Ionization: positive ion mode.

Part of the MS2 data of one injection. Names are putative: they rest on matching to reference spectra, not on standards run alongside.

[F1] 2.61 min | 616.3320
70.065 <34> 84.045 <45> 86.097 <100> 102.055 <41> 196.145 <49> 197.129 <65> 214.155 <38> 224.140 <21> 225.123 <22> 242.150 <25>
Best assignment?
Ion C26H46N7O10+, likely [M+H]+ of C26H45N7O10; structure open.
Peak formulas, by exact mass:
m/z 70.065 C4H8N+
m/z 84.045 C4H6NO+
m/z 86.097 C5H12N+
m/z 102.055 C4H8NO2+
m/z 196.145 C10H18N3O+
m/z 197.129 C10H17N2O2+
m/z 214.155 C10H20N3O2+
m/z 224.140 C11H18N3O2+
m/z 225.123 C11H17N2O3+
m/z 242.150 C11H20N3O3+

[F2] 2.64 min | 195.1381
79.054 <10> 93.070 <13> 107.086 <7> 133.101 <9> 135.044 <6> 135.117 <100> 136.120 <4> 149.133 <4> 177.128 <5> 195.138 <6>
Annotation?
The ion is C12H19O2+.
Peak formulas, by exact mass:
m/z 79.054 C6H7+
m/z 93.070 C7H9+
m/z 107.086 C8H11+ (C4H8O2 lost)
m/z 133.101 C10H13+ (C2H6O2 lost)
m/z 135.117 C10H15+ (C2H4O2 lost)
m/z 149.133 C11H17+ (CH2O2 lost)
m/z 177.128 C12H17O+ (H2O lost)
m/z 195.138 C12H19O2+ precursor

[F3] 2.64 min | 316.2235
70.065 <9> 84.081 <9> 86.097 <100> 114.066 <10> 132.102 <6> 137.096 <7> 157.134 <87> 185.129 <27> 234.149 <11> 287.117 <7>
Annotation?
Ion C15H30N3O4+, likely [M+H]+ of C15H29N3O4; structure open.
Possible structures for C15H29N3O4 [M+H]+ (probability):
Ala-Ile-Ile, CCC(C)C(NC(=O)C(NC(=O)C(C)N)C(C)CC)C(=O)O: 0.08
Ala-Ile-Leu, CCC(C)C(NC(=O)C(C)N)C(=O)NC(CC(C)C)C(=O)O: 0.06
Ala-Leu-Ile, CCC(C)C(NC(=O)C(CC(C)C)NC(=O)C(C)N)C(=O)O: 0.05
Ala-Leu-Leu, CC(C)CC(NC(=O)C(CC(C)C)NC(=O)C(C)N)C(=O)O: 0.03
other: 0.78
Peak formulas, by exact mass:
m/z 70.065 C4H8N+
m/z 84.081 C5H10N+
m/z 86.097 C5H12N+
m/z 114.066 C4H8N3O+
m/z 132.102 C6H14NO2+
m/z 137.096 C9H13O+
m/z 157.134 C8H17N2O+
m/z 185.129 C9H17N2O2+
m/z 234.149 C14H20NO2+ (CH10N2O2 lost)

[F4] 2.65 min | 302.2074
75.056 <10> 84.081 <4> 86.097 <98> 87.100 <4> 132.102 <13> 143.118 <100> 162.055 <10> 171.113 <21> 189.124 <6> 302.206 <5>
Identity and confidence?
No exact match. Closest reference: Gly-Ile, CCC(C)C(NC(=O)CN)C(=O)O ([M+H]+ 189.1234), shifted by +113.0841 (+C6H11NO). Ion C14H28N3O4+, neutral C14H27N3O4. Suggests a leucine or isoleucine residue added. The link is tentative.
Peak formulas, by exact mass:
m/z 75.056 C2H7N2O+
m/z 84.081 C5H10N+
m/z 86.097 C5H12N+
m/z 132.102 C6H14NO2+
m/z 143.118 C7H15N2O+
m/z 171.113 C8H15N2O2+
m/z 189.124 C8H17N2O3+
m/z 302.206 C14H28N3O4+ precursor

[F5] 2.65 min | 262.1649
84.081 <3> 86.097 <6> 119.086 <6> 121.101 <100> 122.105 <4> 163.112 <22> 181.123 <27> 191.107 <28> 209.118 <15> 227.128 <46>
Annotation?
The ion is C12H24NO5+.
Peak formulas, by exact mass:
m/z 119.086 C9H11+
m/z 121.101 C9H13+
m/z 163.112 C11H15O+ (CH9NO4 lost)
m/z 181.123 C11H17O2+ (CH7NO3 lost)
m/z 191.107 C12H15O2+ (H9NO3 lost)
m/z 209.118 C12H17O3+ (2 H2O + NH3 lost)
m/z 227.128 C12H19O4+ (H2O + NH3 lost)

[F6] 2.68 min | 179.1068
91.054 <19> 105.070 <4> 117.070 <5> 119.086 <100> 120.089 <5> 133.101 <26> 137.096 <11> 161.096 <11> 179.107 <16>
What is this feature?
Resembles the [M+H-H2O]+ spectrum of 3-hydroxy-4,6-nonadienoic acid (CCC=CC=CC(O)CC(=O)O, m/z 153.0910); the precursor differs by +C2H2. That gives C11H15O2+. Most simply C2H2 more (two carbons and a double bond), position undetermined. The formula is firmer than the structure.
Peak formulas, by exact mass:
m/z 91.054 C7H7+ (C4H8O2 lost)
m/z 105.070 C8H9+ (C3H6O2 lost)
m/z 117.070 C9H9+ (C2H6O2 lost)
m/z 119.086 C9H11+ (C2H4O2 lost)
m/z 133.101 C10H13+ (CH2O2 lost)
m/z 137.096 C9H13O+ (C2H2O lost)
m/z 161.096 C11H13O+ (H2O lost)
m/z 179.107 C11H15O2+ precursor

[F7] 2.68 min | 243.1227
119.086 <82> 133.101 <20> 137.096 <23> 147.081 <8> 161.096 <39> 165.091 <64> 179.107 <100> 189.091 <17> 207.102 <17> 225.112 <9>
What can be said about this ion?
Ion C12H19O5+, likely [M+H]+ of C12H18O5; structure open.
Peak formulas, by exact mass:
m/z 119.086 C9H11+
m/z 133.101 C10H13+
m/z 137.096 C9H13O+
m/z 147.081 C10H11O+ (C2H8O4 lost)
m/z 161.096 C11H13O+ (CH6O4 lost)
m/z 165.091 C10H13O2+ (C2H6O3 lost)
m/z 179.107 C11H15O2+ (CH2O2 + H2O lost)
m/z 189.091 C12H13O2+ (3 H2O lost)
m/z 207.102 C12H15O3+ (2 H2O lost)
m/z 225.112 C12H17O4+ (H2O lost)

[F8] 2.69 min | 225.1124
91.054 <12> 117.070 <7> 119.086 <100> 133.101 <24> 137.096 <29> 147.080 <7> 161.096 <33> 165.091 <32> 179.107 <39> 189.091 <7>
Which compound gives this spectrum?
Ion C12H17O4+, likely [M+H]+ of C12H16O4; structure open.
Peak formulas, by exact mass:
m/z 91.054 C7H7+
m/z 117.070 C9H9+
m/z 119.086 C9H11+
m/z 133.101 C10H13+ (C2H4O4 lost)
m/z 137.096 C9H13O+ (C3H4O3 lost)
m/z 147.080 C10H11O+ (C2H6O3 lost)
m/z 161.096 C11H13O+ (CH2O2 + H2O lost)
m/z 165.091 C10H13O2+ (C2H4O2 lost)
m/z 179.107 C11H15O2+ (CH2O2 lost)
m/z 189.091 C12H13O2+ (2 H2O lost)

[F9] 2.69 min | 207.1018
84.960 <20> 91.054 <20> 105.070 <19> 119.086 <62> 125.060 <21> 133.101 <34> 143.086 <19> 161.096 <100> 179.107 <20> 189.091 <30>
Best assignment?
The ion is C12H15O3+. May be an in-source fragment of F7.
Peak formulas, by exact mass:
m/z 91.054 C7H7+
m/z 105.070 C8H9+
m/z 119.086 C9H11+ (C3H4O3 lost)
m/z 125.060 C7H9O2+ (C5H6O lost)
m/z 133.101 C10H13+ (C2H2O3 lost)
m/z 143.086 C11H11+ (CH2O2 + H2O lost)
m/z 161.096 C11H13O+ (CH2O2 lost)
m/z 179.107 C11H15O2+ (CO lost)
m/z 189.091 C12H13O2+ (H2O lost)

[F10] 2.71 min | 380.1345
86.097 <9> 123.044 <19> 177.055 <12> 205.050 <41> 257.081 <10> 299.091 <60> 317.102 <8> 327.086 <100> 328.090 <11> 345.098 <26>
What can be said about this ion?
Ion C18H22NO8+, likely [M+NH4]+ of C18H18O8; structure open.
Possible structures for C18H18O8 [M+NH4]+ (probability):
2,3-bis[(3,4-dihydroxyphenyl)methyl]butanedioic acid, O=C(O)C(Cc1ccc(O)c(O)c1)C(Cc1ccc(O)c(O)c1)C(=O)O: 0.24
2,2-bis[(3,4-dihydroxyphenyl)methyl]butanedioic acid, O=C(O)CC(Cc1ccc(O)c(O)c1)(Cc1ccc(O)c(O)c1)C(=O)O: 0.04
other: 0.72
Peak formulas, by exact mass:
m/z 123.044 C7H7O2+
m/z 177.055 C10H9O3+
m/z 205.050 C11H9O4+
m/z 257.081 C15H13O4+
m/z 299.091 C17H15O5+ (CH7NO3 lost)
m/z 317.102 C17H17O6+ (CH5NO2 lost)
m/z 327.086 C18H15O6+ (2 H2O + NH3 lost)
m/z 345.098 C18H17O7+ (H2O + NH3 lost)

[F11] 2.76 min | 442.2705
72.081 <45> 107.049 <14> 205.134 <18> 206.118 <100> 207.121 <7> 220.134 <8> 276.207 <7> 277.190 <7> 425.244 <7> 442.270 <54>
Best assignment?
Ion C25H36N3O4+, likely [M+H]+ of C25H35N3O4; structure open.
Possible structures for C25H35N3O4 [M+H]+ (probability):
NCCCCN(CCCNC(=O)CCc1ccc(O)cc1)C(=O)CCc1ccc(O)cc1 (in silico): 0.17
O=C(CCc1ccc(O)cc1)NCCCCNCCCNC(=O)CCc1ccc(O)cc1 (in silico): 0.03
other: 0.80
Peak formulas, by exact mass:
m/z 72.081 C4H10N+
m/z 107.049 C7H7O+
m/z 205.134 C12H17N2O+
m/z 206.118 C12H16NO2+
m/z 220.134 C13H18NO2+
m/z 276.207 C16H26N3O+
m/z 277.190 C16H25N2O2+
m/z 425.244 C25H33N2O4+ (NH3 lost)
m/z 442.270 C25H36N3O4+ precursor

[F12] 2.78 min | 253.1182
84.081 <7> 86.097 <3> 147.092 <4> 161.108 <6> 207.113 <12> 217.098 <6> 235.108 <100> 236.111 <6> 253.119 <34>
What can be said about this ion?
Ion C12H17N2O4+, likely [M+H]+ of C12H16N2O4; structure open.
Possible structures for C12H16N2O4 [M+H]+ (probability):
3-ethyl-2,5-pyrazinedipropanoic acid, CCc1nc(CCC(=O)O)cnc1CCC(=O)O: 0.32
Cc1nc(CCC(=O)O)c(C)nc1CCC(=O)O: 0.13
OCC1Cc2nc3c(nc2CO1)C(CO)OCC3: 0.05
other: 0.50
Peak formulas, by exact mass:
m/z 84.081 C5H10N+
m/z 161.108 C10H13N2+ (C2H4O4 lost)
m/z 207.113 C11H15N2O2+ (CH2O2 lost)
m/z 217.098 C12H13N2O2+ (2 H2O lost)
m/z 235.108 C12H15N2O3+ (H2O lost)
m/z 253.119 C12H17N2O4+ precursor

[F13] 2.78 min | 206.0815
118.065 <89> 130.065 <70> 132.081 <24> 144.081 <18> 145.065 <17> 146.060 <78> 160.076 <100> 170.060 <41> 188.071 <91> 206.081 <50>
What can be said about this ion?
[M+H]+, C11H11NO3, c1cccc2[nH]cc(CC(O)C(=O)O)c12, Indolelactic acid [level 2] A positional isomer or stereoisomer could give the same spectrum.
Peak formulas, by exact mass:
m/z 118.065 C8H8N+ (piece *c1c[nH]c2ccccc12)
m/z 130.065 C9H8N+ indolylmethyl (quinolinium)
m/z 132.081 C9H10N+ (piece *Cc1c[nH]c2ccccc12)
m/z 144.081 C10H10N+ (CH2O3 lost)
m/z 146.060 C9H8NO+ (C2H4O2 lost)
m/z 160.076 C10H10NO+ (CH2O2 lost)
m/z 170.060 C11H8NO+ (2 H2O lost)
m/z 188.071 C11H10NO2+ (H2O lost)
m/z 206.081 C11H12NO3+ precursor

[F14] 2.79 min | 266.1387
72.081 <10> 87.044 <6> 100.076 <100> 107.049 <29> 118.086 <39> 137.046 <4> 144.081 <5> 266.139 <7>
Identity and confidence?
The ion is C14H20NO4+.
Peak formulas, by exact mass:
m/z 72.081 C4H10N+
m/z 87.044 C4H7O2+
m/z 100.076 C5H10NO+
m/z 107.049 C7H7O+
m/z 118.086 C5H12NO2+
m/z 144.081 C10H10N+
m/z 266.139 C14H20NO4+ precursor

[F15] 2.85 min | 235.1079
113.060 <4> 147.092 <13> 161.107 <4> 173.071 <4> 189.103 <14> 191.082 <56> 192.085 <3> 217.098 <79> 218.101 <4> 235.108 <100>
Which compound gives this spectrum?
The ion is C12H15N2O3+.
Peak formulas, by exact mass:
m/z 113.060 C6H9O2+
m/z 147.092 C9H11N2+ (C3H4O3 lost)
m/z 161.107 C10H13N2+ (C2H2O3 lost)
m/z 173.071 C10H9N2O+ (C2H6O2 lost)
m/z 189.103 C11H13N2O+ (CH2O2 lost)
m/z 191.082 C10H11N2O2+ (C2H4O lost)
m/z 217.098 C12H13N2O2+ (H2O lost)
m/z 235.108 C12H15N2O3+ precursor

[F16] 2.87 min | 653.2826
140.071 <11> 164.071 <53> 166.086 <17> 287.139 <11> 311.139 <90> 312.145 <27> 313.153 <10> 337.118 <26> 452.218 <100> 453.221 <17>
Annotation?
No annotation.

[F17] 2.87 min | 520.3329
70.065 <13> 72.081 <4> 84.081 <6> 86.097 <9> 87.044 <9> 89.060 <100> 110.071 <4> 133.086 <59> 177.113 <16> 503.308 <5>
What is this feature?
The ion is C22H50NO12+.
Peak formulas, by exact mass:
m/z 87.044 C4H7O2+
m/z 89.060 C4H9O2+
m/z 133.086 C6H13O3+
m/z 177.113 C8H17O4+
m/z 503.308 C22H47O12+ (NH3 lost)

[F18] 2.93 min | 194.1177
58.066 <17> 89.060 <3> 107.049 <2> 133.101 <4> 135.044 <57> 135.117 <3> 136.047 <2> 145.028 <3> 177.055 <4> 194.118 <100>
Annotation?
The ion is C11H16NO2+.
Possible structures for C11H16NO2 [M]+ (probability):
(4-carboxyphenyl)methyl-trimethylazanium, C[N+](C)(C)Cc1ccc(C(=O)O)cc1: 0.15
other: 0.85
Peak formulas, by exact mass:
m/z 58.066 C3H8N+
m/z 107.049 C7H7O+ (C4H9NO lost)
m/z 133.101 C10H13+ (CH3NO2 lost)
m/z 135.044 C8H7O2+ (C3H9N lost)
m/z 135.117 C10H15+ (CHNO2 lost)
m/z 194.118 C11H16NO2+ precursor

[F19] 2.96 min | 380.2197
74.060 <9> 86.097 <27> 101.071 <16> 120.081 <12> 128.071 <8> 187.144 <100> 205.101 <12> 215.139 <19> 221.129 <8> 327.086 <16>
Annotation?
Ion C19H30N3O5+, likely [M+H]+ of C19H29N3O5; structure open. Class: Polypeptides.
Possible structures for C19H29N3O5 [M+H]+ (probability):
Thr-Ile-Phe, CCC(C)C(NC(=O)C(N)C(C)O)C(=O)NC(Cc1ccccc1)C(=O)O: 0.44
Thr-Leu-Phe, CC(C)CC(NC(=O)C(N)C(C)O)C(=O)NC(Cc1ccccc1)C(=O)O: 0.07
other: 0.49
Peak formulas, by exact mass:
m/z 74.060 C3H8NO+
m/z 86.097 C5H12N+
m/z 101.071 C4H9N2O+
m/z 120.081 C8H10N+
m/z 128.071 C6H10NO2+
m/z 187.144 C9H19N2O2+
m/z 205.101 C16H13+
m/z 215.139 C10H19N2O3+
m/z 221.129 C12H17N2O2+

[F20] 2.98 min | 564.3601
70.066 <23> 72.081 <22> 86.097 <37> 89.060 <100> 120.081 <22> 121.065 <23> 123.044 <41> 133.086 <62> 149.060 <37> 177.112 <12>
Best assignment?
The ion is C24H54NO13+. Class: Organooxygen compounds.
Peak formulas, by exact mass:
m/z 89.060 C4H9O2+
m/z 121.065 C8H9O+
m/z 123.044 C7H7O2+
m/z 133.086 C6H13O3+
m/z 149.060 C9H9O2+
m/z 177.112 C8H17O4+

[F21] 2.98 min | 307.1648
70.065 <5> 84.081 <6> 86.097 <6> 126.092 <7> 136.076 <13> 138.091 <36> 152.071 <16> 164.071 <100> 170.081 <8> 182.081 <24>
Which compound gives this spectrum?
The ion is C16H23N2O4+.
Peak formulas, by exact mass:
m/z 70.065 C4H8N+
m/z 84.081 C5H10N+
m/z 86.097 C5H12N+
m/z 126.092 C7H12NO+
m/z 136.076 C8H10NO+
m/z 138.091 C8H12NO+
m/z 152.071 C8H10NO2+
m/z 164.071 C9H10NO2+
m/z 170.081 C8H12NO3+
m/z 182.081 C9H12NO3+

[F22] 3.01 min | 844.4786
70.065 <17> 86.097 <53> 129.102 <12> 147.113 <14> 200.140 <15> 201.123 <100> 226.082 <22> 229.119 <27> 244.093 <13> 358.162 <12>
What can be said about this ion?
Ion C37H66N9O13+, likely [M+H]+ of C37H65N9O13; structure open.
Peak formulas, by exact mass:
m/z 70.065 C4H8N+
m/z 86.097 C5H12N+
m/z 129.102 C6H13N2O+
m/z 147.113 C6H15N2O2+
m/z 200.140 C9H18N3O2+
m/z 201.123 C9H17N2O3+
m/z 226.082 C9H12N3O4+
m/z 244.093 C9H14N3O5+

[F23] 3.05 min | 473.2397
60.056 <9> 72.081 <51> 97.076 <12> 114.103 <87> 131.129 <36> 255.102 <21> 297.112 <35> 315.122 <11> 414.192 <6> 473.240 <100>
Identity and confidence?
Ion C24H33N4O6+, likely [M+H]+ of C24H32N4O6; structure open.
Peak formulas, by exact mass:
m/z 72.081 C4H10N+
m/z 97.076 C5H9N2+
m/z 114.103 C5H12N3+
m/z 131.129 C5H15N4+
m/z 255.102 C16H15O3+
m/z 297.112 C18H17O4+
m/z 315.122 C18H19O5+
m/z 414.192 C23H28NO6+ (CH5N3 lost)
m/z 473.240 C24H33N4O6+ precursor

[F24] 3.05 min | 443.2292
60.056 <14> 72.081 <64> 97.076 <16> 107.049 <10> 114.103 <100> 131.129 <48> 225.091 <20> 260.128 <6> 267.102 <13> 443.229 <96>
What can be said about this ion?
Ion C23H31N4O5+, likely [M+H]+ of C23H30N4O5; structure open.
Peak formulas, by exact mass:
m/z 72.081 C4H10N+
m/z 97.076 C5H9N2+
m/z 107.049 C7H7O+
m/z 114.103 C5H12N3+
m/z 131.129 C5H15N4+
m/z 225.091 C15H13O2+
m/z 260.128 C15H18NO3+
m/z 267.102 C17H15O3+
m/z 443.229 C23H31N4O5+ precursor

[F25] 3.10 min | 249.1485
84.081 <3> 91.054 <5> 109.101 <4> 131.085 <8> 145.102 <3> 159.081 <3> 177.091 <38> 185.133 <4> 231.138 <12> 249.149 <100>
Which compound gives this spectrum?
Ion C15H21O3+, likely [M+H]+ of C15H20O3; structure open.
Peak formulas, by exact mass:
m/z 91.054 C7H7+
m/z 109.101 C8H13+
m/z 131.085 C10H11+
m/z 145.102 C11H13+
m/z 159.081 C11H11O+ (C4H10O2 lost)
m/z 177.091 C11H13O2+ (C4H8O lost)
m/z 185.133 C14H17+ (CH2O2 + H2O lost)
m/z 231.138 C15H19O2+ (H2O lost)
m/z 249.149 C15H21O3+ precursor

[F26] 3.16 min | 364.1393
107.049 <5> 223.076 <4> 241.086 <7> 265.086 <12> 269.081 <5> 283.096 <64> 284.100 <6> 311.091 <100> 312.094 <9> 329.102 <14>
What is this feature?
Ion C18H22NO7+, likely [M+NH4]+ of C18H18O7; structure open.
Peak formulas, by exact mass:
m/z 107.049 C7H7O+
m/z 241.086 C15H13O3+
m/z 265.086 C17H13O3+ (CH9NO4 lost)
m/z 269.081 C16H13O4+ (C2H9NO3 lost)
m/z 283.096 C17H15O4+ (CH7NO3 lost)
m/z 311.091 C18H15O5+ (2 H2O + NH3 lost)
m/z 329.102 C18H17O6+ (H2O + NH3 lost)

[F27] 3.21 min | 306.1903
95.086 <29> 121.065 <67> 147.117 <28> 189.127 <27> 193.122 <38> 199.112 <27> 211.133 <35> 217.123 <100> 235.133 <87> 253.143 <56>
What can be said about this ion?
Ion C14H28NO6+, likely [M+NH4]+ of C14H24O6; structure open.
Possible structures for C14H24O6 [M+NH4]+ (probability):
3,10-dihydroxy-4,9-dimethyldodec-6-enedioic acid, CC(CC=CCC(C)C(O)CC(=O)O)C(O)CC(=O)O: 0.29
other: 0.71
Peak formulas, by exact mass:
m/z 95.086 C7H11+
m/z 121.065 C8H9O+
m/z 147.117 C11H15+
m/z 189.127 C13H17O+
m/z 193.122 C12H17O2+
m/z 211.133 C12H19O3+ (C2H9NO3 lost)
m/z 217.123 C14H17O2+ (H11NO4 lost)
m/z 235.133 C14H19O3+ (H9NO3 lost)
m/z 253.143 C14H21O4+ (2 H2O + NH3 lost)

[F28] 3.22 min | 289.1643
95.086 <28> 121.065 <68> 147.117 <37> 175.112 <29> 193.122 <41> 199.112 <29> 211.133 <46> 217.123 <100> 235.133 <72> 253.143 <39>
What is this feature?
Ion C14H25O6+, likely [M+H]+ of C14H24O6; structure open.
Possible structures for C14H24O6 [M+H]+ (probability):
3,10-dihydroxy-4,9-dimethyldodec-6-enedioic acid, CC(CC=CCC(C)C(O)CC(=O)O)C(O)CC(=O)O: 0.30
other: 0.70
Peak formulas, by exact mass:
m/z 95.086 C7H11+
m/z 121.065 C8H9O+
m/z 147.117 C11H15+
m/z 175.112 C12H15O+
m/z 193.122 C12H17O2+ (C2H8O4 lost)
m/z 199.112 C14H15O+ (H10O5 lost)
m/z 211.133 C12H19O3+ (C2H6O3 lost)
m/z 217.123 C14H17O2+ (H8O4 lost)
m/z 235.133 C14H19O3+ (3 H2O lost)
m/z 253.143 C14H21O4+ (2 H2O lost)

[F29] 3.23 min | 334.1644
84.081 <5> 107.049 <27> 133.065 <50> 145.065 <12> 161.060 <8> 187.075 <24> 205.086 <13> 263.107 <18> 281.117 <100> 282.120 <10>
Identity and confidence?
Ion C18H24NO5+, likely [M+NH4]+ of C18H20O5; structure open.
Peak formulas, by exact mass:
m/z 107.049 C7H7O+
m/z 133.065 C9H9O+
m/z 145.065 C10H9O+
m/z 161.060 C10H9O2+
m/z 187.075 C12H11O2+
m/z 205.086 C12H13O3+
m/z 263.107 C18H15O2+ (H9NO3 lost)
m/z 281.117 C18H17O3+ (2 H2O + NH3 lost)

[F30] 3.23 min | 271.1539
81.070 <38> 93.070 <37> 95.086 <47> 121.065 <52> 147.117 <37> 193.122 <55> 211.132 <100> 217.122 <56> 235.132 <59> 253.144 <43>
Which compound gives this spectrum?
Level 4: C14H23O5+.
Peak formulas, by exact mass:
m/z 81.070 C6H9+
m/z 93.070 C7H9+
m/z 95.086 C7H11+
m/z 121.065 C8H9O+
m/z 147.117 C11H15+
m/z 193.122 C12H17O2+ (C2H6O3 lost)
m/z 211.132 C12H19O3+ (C2H4O2 lost)
m/z 217.122 C14H17O2+ (3 H2O lost)
m/z 235.132 C14H19O3+ (2 H2O lost)
m/z 253.144 C14H21O4+ (H2O lost)
